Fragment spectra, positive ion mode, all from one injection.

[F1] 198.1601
strong (>30%): 180.150 [C10H18N3+ (H2O lost)] 169.930 154.134 [C8H16N3+ (C2H4O lost)] 111.092 [C6H11N2+ (C4H9NO lost)]
medium (5-30%): 195.946 193.930 170.914 122.096 [C8H12N+ (C2H8N2O lost)]
weak (<5%): 187.940 181.097 171.922 170.154 153.912 120.024
Annotation?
Ion formula C10H20N3O+; adduct and structure open. RT 2422 s.

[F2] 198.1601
strong (>30%): 180.150 [C10H18N3+ (H2O lost)] 169.930 154.134 [C8H16N3+ (C2H4O lost)] 111.092 [C6H11N2+ (C4H9NO lost)]
medium (5-30%): 195.946 193.930 170.914 170.154 120.024
weak (<5%): 181.097 180.934 177.935 137.107 122.097 [C8H12N+ (C2H8N2O lost)]
What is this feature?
Ion formula C10H20N3O+; adduct and structure open. RT 2460 s.

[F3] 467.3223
strong (>30%): 449.312 [C24H41N4O4+ (H2O lost)]
medium (5-30%): 354.239 [C18H32N3O4+] 337.212 [C18H29N2O4+]
weak (<5%): 450.296 449.348 431.302 336.228 [C18H30N3O3+]
Best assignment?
Ion formula C24H43N4O5+; adduct and structure open. RT 2462 s.

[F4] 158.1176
strong (>30%): 140.107 [C8H14NO+ (H2O lost)] 114.091 [C6H12NO+ (C2H4O lost)]
medium (5-30%): 116.976 113.060 [C6H9O2+ (C2H7N lost)] 106.992
weak (<5%): 120.024
What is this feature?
C8H16NO2+; most likely C8H15NO2 as [M+H]+. No structure assigned. RT 2465 s.

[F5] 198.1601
strong (>30%): 180.150 [C10H18N3+ (H2O lost)] 169.930 154.134 [C8H16N3+ (C2H4O lost)]
medium (5-30%): 195.946 193.930 170.914 111.092 [C6H11N2+ (C4H9NO lost)]
weak (<5%): 181.097 180.936 170.153 137.107 122.097 [C8H12N+ (C2H8N2O lost)] 120.023
Which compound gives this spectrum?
Ion formula C10H20N3O+; adduct and structure open. RT 2497 s.

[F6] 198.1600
strong (>30%): 180.150 [C10H18N3+ (H2O lost)] 169.930 154.134 [C8H16N3+ (C2H4O lost)] 111.092 [C6H11N2+ (C4H9NO lost)]
medium (5-30%): 195.946 193.930 170.914 120.024
weak (<5%): 181.097 180.935 170.154 137.107 136.005 85.076
Best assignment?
Ion formula C10H20N3O+; adduct and structure open. RT 2532 s.

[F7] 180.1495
strong (>30%): 180.150 [C10H18N3+ precursor] 163.123 [C10H15N2+ (NH3 lost)] 137.107 [C8H13N2+ (C2H5N lost)]
medium (5-30%): 139.123 [C8H15N2+ (C2H3N lost)] 122.096 [C8H12N+ (C2H6N2 lost)] 120.024
weak (<5%): 163.087 111.092 109.076
Which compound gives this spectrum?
C10H18N3+; most likely C10H17N3 as [M+H]+. No structure assigned. RT 2562 s.

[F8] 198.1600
strong (>30%): 180.150 [C10H18N3+ (H2O lost)] 169.930 154.134 [C8H16N3+ (C2H4O lost)] 111.092 [C6H11N2+ (C4H9NO lost)]
medium (5-30%): 195.946 193.930 120.024
weak (<5%): 181.133 181.097 180.935 177.935 170.914 170.154 122.096 [C8H12N+ (C2H8N2O lost)]
Identity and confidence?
Ion formula C10H20N3O+; adduct and structure open. RT 2571 s.

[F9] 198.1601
strong (>30%): 180.150 [C10H18N3+ (H2O lost)] 169.930 154.134 [C8H16N3+ (C2H4O lost)] 111.092 [C6H11N2+ (C4H9NO lost)]
medium (5-30%): 195.946 193.930 181.097 170.914
weak (<5%): 177.935 170.154 152.903 137.107 122.097 [C8H12N+ (C2H8N2O lost)] 120.024
Identity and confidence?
Ion formula C10H20N3O+; adduct and structure open. RT 2606 s.

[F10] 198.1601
strong (>30%): 180.150 [C10H18N3+ (H2O lost)] 169.930 154.134 [C8H16N3+ (C2H4O lost)] 111.092 [C6H11N2+ (C4H9NO lost)]
medium (5-30%): 195.946 193.930
weak (<5%): 181.097 180.934 171.922 170.914 170.154 137.107 122.096 120.024
Identity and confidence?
Ion formula C10H20N3O+; adduct and structure open. RT 2640 s.

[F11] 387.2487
strong (>30%): 369.238 [C19H33N2O5+ (H2O lost)] 355.223 [C18H31N2O5+ (CH4O lost)] 337.212 [C18H29N2O4+ (CH6O2 lost)]
weak (<5%): 242.175 228.159 227.175
Identity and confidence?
C19H35N2O6+; most likely C19H34N2O6 as [M+H]+. No structure assigned. RT 2664 s.
Possible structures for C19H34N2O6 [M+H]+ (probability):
  0.14 COC(=O)CCCCC(=O)NCCCCCCNC(=O)CCCCC(=O)O (in silico)
  0.86 something else

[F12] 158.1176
strong (>30%): 140.107 [C8H14NO+ (H2O lost)] 114.091 [C6H12NO+ (C2H4O lost)]
medium (5-30%): 113.060 [C6H9O2+ (C2H7N lost)] 106.992
weak (<5%): 116.976
What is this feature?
C8H16NO2+; most likely C8H15NO2 as [M+H]+. No structure assigned. RT 2666 s.

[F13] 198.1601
strong (>30%): 180.150 [C10H18N3+ (H2O lost)] 154.134 [C8H16N3+ (C2H4O lost)]
medium (5-30%): 195.946 169.930 111.092 [C6H11N2+ (C4H9NO lost)]
weak (<5%): 193.930 181.134 170.914 122.097
What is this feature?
Ion formula C10H20N3O+; adduct and structure open. RT 2682 s.

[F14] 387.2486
strong (>30%): 369.238 [C19H33N2O5+ (H2O lost)] 355.223 [C18H31N2O5+ (CH4O lost)] 337.212 [C18H29N2O4+ (CH6O2 lost)]
medium (5-30%): 370.242 338.216
weak (<5%): 356.226 242.175 228.159 227.175
Identity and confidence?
C19H35N2O6+; most likely C19H34N2O6 as [M+H]+. No structure assigned. RT 2689 s.
Possible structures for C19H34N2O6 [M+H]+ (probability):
  0.14 COC(=O)CCCCC(=O)NCCCCCCNC(=O)CCCCC(=O)O (in silico)
  0.86 something else

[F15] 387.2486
strong (>30%): 369.238 [C19H33N2O5+ (H2O lost)] 355.223 [C18H31N2O5+ (CH4O lost)] 337.212 [C18H29N2O4+ (CH6O2 lost)]
medium (5-30%): 387.249 [C19H35N2O6+ precursor]
weak (<5%): 242.175 228.160 [C12H22NO3+] 227.176 [C12H23N2O2+] 210.149
Identity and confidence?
C19H35N2O6+; most likely C19H34N2O6 as [M+H]+. No structure assigned. RT 2699 s.
Possible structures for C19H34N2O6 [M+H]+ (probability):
  0.14 COC(=O)CCCCC(=O)NCCCCCCNC(=O)CCCCC(=O)O (in silico)
  0.86 something else

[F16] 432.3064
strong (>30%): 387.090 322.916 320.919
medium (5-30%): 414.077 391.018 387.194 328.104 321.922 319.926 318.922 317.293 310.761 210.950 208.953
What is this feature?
Unknown. RT 2720 s.

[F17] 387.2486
strong (>30%): 369.238 [C19H33N2O5+ (H2O lost)] 355.223 [C18H31N2O5+ (CH4O lost)] 337.212 [C18H29N2O4+ (CH6O2 lost)]
medium (5-30%): 370.242 338.216
weak (<5%): 356.226 242.175 228.159 227.175
Annotation?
C19H35N2O6+; most likely C19H34N2O6 as [M+H]+. No structure assigned. RT 2722 s.
Possible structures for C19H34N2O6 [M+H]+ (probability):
  0.14 COC(=O)CCCCC(=O)NCCCCCCNC(=O)CCCCC(=O)O (in silico)
  0.86 something else

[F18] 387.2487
strong (>30%): 369.238 [C19H33N2O5+ (H2O lost)] 355.223 [C18H31N2O5+ (CH4O lost)] 337.212 [C18H29N2O4+ (CH6O2 lost)]
weak (<5%): 387.249 [C19H35N2O6+ precursor] 242.175 228.159 227.175 [C12H23N2O2+] 210.149
Which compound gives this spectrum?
C19H35N2O6+; most likely C19H34N2O6 as [M+H]+. No structure assigned. RT 2734 s.
Possible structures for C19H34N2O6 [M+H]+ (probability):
  0.14 COC(=O)CCCCC(=O)NCCCCCCNC(=O)CCCCC(=O)O (in silico)
  0.86 something else

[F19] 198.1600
strong (>30%): 180.150 [C10H18N3+ (H2O lost)] 169.930 154.134 [C8H16N3+ (C2H4O lost)] 111.092 [C6H11N2+ (C4H9NO lost)]
medium (5-30%): 195.946 193.930
weak (<5%): 187.941 181.097 180.934 177.936 170.914 137.107 122.097 [C8H12N+ (C2H8N2O lost)] 120.023
Best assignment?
Ion formula C10H20N3O+; adduct and structure open. RT 2737 s.

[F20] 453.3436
strong (>30%): 453.343 [C24H45N4O4+ precursor] 435.333 [C24H43N4O3+ (H2O lost)] 209.165 [C12H21N2O+]
medium (5-30%): 434.349 343.307 [C18H39N4O2+] 336.228 [C18H30N3O3+] 227.176 [C12H23N2O2+] 226.191 [C12H24N3O+] 210.149 [C12H20NO2+]
weak (<5%): 417.323 228.159
Which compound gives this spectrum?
Ion formula C24H45N4O4+; adduct and structure open. Likely class: Lactams. RT 2754 s.

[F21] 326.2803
strong (>30%): 326.280 [C18H36N3O2+ precursor] 308.270 [C18H34N3O+ (H2O lost)] 210.149 [C12H20NO2+] 209.165 [C12H21N2O+]
medium (5-30%): 227.175 [C12H23N2O2+ (C6H13N lost)] 182.154 [C11H20NO+]
weak (<5%): 309.254 [C18H33N2O2+ (NH3 lost)] 199.217 192.138 147.117 128.071 117.139 100.112 [C6H14N+]
What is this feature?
Ion formula C18H36N3O2+; adduct and structure open. RT 2755 s.
Possible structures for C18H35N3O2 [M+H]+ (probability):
  0.14 O=C1CCCCC(=O)NCCCCCCNCCCCCCN1 (in silico)
  0.86 something else

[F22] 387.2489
strong (>30%): 369.238 [C19H33N2O5+ (H2O lost)] 355.223 [C18H31N2O5+ (CH4O lost)] 337.212 [C18H29N2O4+ (CH6O2 lost)]
weak (<5%): 242.175 228.159 227.175
Annotation?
C19H35N2O6+; most likely C19H34N2O6 as [M+H]+. No structure assigned. RT 2768 s.
Possible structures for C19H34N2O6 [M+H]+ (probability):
  0.14 COC(=O)CCCCC(=O)NCCCCCCNC(=O)CCCCC(=O)O (in silico)
  0.86 something else

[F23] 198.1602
strong (>30%): 180.150 [C10H18N3+ (H2O lost)] 169.930 154.134 [C8H16N3+ (C2H4O lost)]
medium (5-30%): 195.946 193.930 170.154 122.096 [C8H12N+ (C2H8N2O lost)] 120.024 111.092 [C6H11N2+ (C4H9NO lost)]
weak (<5%): 181.134 181.097 180.935 177.935 170.914
What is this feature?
Ion formula C10H20N3O+; adduct and structure open. RT 2792 s.

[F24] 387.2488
strong (>30%): 369.238 [C19H33N2O5+ (H2O lost)] 355.223 [C18H31N2O5+ (CH4O lost)] 337.212 [C18H29N2O4+ (CH6O2 lost)]
weak (<5%): 242.175 228.159 227.175 210.149
Identity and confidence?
C19H35N2O6+; most likely C19H34N2O6 as [M+H]+. No structure assigned. RT 2801 s.
Possible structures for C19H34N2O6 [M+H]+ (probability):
  0.14 COC(=O)CCCCC(=O)NCCCCCCNC(=O)CCCCC(=O)O (in silico)
  0.86 something else

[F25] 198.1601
strong (>30%): 180.150 [C10H18N3+ (H2O lost)] 169.930 154.134 [C8H16N3+ (C2H4O lost)]
medium (5-30%): 195.946 193.930 170.154 111.092 [C6H11N2+ (C4H9NO lost)]
weak (<5%): 181.134 181.096 180.934 170.913 137.107 122.097 120.024
Identity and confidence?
Ion formula C10H20N3O+; adduct and structure open. RT 2825 s.

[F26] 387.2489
strong (>30%): 369.238 [C19H33N2O5+ (H2O lost)] 355.223 [C18H31N2O5+ (CH4O lost)] 337.212 [C18H29N2O4+ (CH6O2 lost)]
weak (<5%): 228.159 227.175
What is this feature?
C19H35N2O6+; most likely C19H34N2O6 as [M+H]+. No structure assigned. RT 2835 s.
Possible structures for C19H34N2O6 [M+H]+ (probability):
  0.14 COC(=O)CCCCC(=O)NCCCCCCNC(=O)CCCCC(=O)O (in silico)
  0.86 something else

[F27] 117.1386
strong (>30%): 100.112 [C6H14N+ (NH3 lost)]
medium (5-30%): 100.076 96.927 93.080 91.118 89.992 89.085 81.103
Which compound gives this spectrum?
C6H17N2+; most likely C6H16N2 as [M+H]+. No structure assigned. Likely class: Organonitrogen compounds. RT 2854 s.
Possible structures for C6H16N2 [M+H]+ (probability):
  0.47 1,6-Hexanediamine, NCCCCCCN
  0.05 N',N'-diethylethane-1,2-diamine, CCN(CC)CCN
  0.48 something else

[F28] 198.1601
strong (>30%): 180.150 [C10H18N3+ (H2O lost)] 169.930 154.134 [C8H16N3+ (C2H4O lost)] 111.092 [C6H11N2+ (C4H9NO lost)]
medium (5-30%): 195.946 193.930 170.914 170.154 122.096 [C8H12N+ (C2H8N2O lost)]
weak (<5%): 181.134 180.935 177.935 137.107 120.024
Annotation?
Ion formula C10H20N3O+; adduct and structure open. RT 2860 s.

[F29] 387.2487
strong (>30%): 369.238 [C19H33N2O5+ (H2O lost)] 355.223 [C18H31N2O5+ (CH4O lost)] 337.212 [C18H29N2O4+ (CH6O2 lost)]
weak (<5%): 242.175 228.159 227.175
What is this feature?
C19H35N2O6+; most likely C19H34N2O6 as [M+H]+. No structure assigned. RT 2871 s.
Possible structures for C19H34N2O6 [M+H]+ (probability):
  0.14 COC(=O)CCCCC(=O)NCCCCCCNC(=O)CCCCC(=O)O (in silico)
  0.86 something else

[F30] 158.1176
strong (>30%): 140.107 [C8H14NO+ (H2O lost)] 114.091 [C6H12NO+ (C2H4O lost)]
medium (5-30%): 116.976 113.060 [C6H9O2+ (C2H7N lost)] 106.992
weak (<5%): 141.139 120.024
Annotation?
C8H16NO2+; most likely C8H15NO2 as [M+H]+. No structure assigned. RT 2874 s.

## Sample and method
Source given for the study: environmental samples
MS platform: LTQ Orbitrap Velos Pro
Material: stream water
Treatment: DBNPA biocide
Microcosm type: biotic
Health: hydraulic fracturing impacted
Setting: Alex Branch stream
Time: day 21
Data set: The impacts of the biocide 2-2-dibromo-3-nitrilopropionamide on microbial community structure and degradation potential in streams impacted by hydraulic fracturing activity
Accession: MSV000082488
